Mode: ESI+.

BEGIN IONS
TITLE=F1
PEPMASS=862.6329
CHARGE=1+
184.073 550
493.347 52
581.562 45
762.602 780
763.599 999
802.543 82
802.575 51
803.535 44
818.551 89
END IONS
[M+H]+ of PC 42:6, C50H88NO8P (rule-based lipid annotation). Retention 7.2 min.
Assigned peaks: 184.073: C5H15NO4P+ | 493.347: C29H50O4P+ | 763.599: C46H84O6P+ (loss of C4H5NO2) | 802.575: C47H81NO7P+ (loss of C3H8O)

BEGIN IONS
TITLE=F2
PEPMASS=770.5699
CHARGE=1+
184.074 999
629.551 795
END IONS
Composition C43H81NO8P+; not identified further. Likely class: Glycerophospholipids. Estimated probability 0.97. Retention 7.2 min.
Assigned peaks: 184.074: C5H15NO4P+ | 629.551: C41H73O4+

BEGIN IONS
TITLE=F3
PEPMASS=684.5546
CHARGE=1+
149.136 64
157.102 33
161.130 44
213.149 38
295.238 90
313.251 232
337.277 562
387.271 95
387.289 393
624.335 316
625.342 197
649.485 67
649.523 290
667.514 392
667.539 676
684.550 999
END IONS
The ion is best explained as C43H74NO5+. Retention 7.3 min.
Assigned peaks: 157.102: C12H13+ | 213.149: C12H21O3+ | 313.251: C22H33O+ | 387.289: C25H39O3+ | 649.523: C43H69O4+ (loss of H2O + NH3) | 684.550: precursor

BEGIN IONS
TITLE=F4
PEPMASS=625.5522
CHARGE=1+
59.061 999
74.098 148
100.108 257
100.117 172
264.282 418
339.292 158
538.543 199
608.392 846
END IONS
Composition C37H73N2O5+; not identified further. This ion alone may not settle the call. Estimated probability 0.98. Retention 7.5 min.
Assigned peaks: 59.061: C2H7N2+

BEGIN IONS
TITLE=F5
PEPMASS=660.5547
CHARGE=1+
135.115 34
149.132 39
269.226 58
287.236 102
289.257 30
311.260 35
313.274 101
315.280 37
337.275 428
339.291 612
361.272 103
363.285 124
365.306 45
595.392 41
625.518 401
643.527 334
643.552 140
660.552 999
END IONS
Composition C41H74NO5+; not identified further. Likely class: Glycerolipids. Estimated probability 1.00. Retention 7.5 min.
Assigned peaks: 149.132: C11H17+ | 269.226: C20H29+ | 287.236: C20H31O+ | 311.260: C19H35O3+ | 313.274: C19H37O3+ | 337.275: C21H37O3+ | 339.291: C21H39O3+ | 361.272: C23H37O3+ | 365.306: C23H41O3+ | 625.518: C41H69O4+ (loss of H2O + NH3) | 643.527: C41H71O5+ (loss of NH3) | 643.552: C41H73NO4+• | 660.552: precursor

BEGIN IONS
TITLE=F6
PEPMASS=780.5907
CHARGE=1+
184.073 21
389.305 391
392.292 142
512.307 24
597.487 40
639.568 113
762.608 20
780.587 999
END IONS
Composition C45H83NO7P+; not identified further. Likely class: Glycerophospholipids. Estimated probability 1.00. Retention 7.7 min.
Assigned peaks: 184.073: C5H15NO4P+ | 389.305: C25H41O3+ | 392.292: C20H43NO4P+ | 639.568: C43H75O3+ | 780.587: precursor

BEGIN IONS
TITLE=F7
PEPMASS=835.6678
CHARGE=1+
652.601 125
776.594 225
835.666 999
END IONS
Lipid SM 42:2;O2 (C47H93N2O6P, [M+Na]+); chains and positions are not fixed. Estimated probability 0.95. Retention 7.9 min.
Assigned peaks: 776.594: C44H84NNaO6P+ (loss of C3H9N) | 835.666: precursor

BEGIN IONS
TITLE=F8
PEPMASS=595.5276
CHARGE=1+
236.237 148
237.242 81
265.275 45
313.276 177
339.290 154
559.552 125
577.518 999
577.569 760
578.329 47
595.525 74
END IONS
C37H71O5+; most likely C37H70O5 as [M+H]+. No structure assigned. Estimated probability 0.99. Retention 8.0 min.
Assigned peaks: 313.276: C19H37O3+ | 339.290: C21H39O3+ | 577.518: C37H69O4+ (loss of H2O) | 595.525: precursor

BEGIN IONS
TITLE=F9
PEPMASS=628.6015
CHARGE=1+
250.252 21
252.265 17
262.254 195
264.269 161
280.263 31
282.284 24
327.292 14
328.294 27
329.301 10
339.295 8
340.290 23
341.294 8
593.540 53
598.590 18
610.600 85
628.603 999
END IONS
Composition C42H78NO2+; not identified further. Estimated probability 0.99. Retention 8.1 min.
Assigned peaks: 250.252: C17H32N+ | 262.254: C18H32N+ | 264.269: C18H34N+ | 280.263: C18H34NO+ | 598.590: C41H76NO+ (loss of CH2O) | 628.603: precursor

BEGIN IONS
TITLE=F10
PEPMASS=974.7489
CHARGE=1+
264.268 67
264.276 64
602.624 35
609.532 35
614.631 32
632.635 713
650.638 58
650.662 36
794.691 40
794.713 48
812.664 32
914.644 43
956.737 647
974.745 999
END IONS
C54H104NO13+; most likely C54H103NO13 as [M+H]+. No structure assigned. Likely class: Sphingolipids. Estimated probability 0.98. Retention 8.1 min.
Assigned peaks: 264.268: C18H34N+ | 602.624: C41H80NO+ | 632.635: C42H82NO2+ | 794.691: C48H92NO7+ | 812.664: C47H90NO9+ | 956.737: C54H102NO12+ (loss of H2O) | 974.745: precursor

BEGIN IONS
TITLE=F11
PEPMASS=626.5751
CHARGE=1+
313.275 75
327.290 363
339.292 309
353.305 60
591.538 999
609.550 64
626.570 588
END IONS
Composition C38H76NO5+; not identified further. Estimated probability 1.00. Retention 8.1 min.
Assigned peaks: 313.275: C19H37O3+ | 327.290: C20H39O3+ | 353.305: C22H41O3+ | 591.538: C38H71O4+ (loss of H2O + NH3) | 609.550: C38H73O5+ (loss of NH3) | 626.570: precursor

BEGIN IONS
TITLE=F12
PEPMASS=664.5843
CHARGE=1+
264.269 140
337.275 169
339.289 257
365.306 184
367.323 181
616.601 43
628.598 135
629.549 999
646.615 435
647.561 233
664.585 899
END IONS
Lipid: DG 38:3 (C41H74O5, [M+NH4]+). Retention 8.1 min.
Assigned peaks: 264.269: C18H34N+ | 337.275: C21H37O3+ | 339.289: C21H39O3+ | 365.306: C23H41O3+ | 367.323: C23H43O3+ | 629.549: C41H73O4+ (loss of H2O + NH3) | 647.561: C41H75O5+ (loss of NH3) | 664.585: precursor

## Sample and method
Source: Homo sapiens
Treatment: rest
Clinical group: scleroderma with PAH
Method: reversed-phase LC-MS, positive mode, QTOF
Material: plasma
Dataset: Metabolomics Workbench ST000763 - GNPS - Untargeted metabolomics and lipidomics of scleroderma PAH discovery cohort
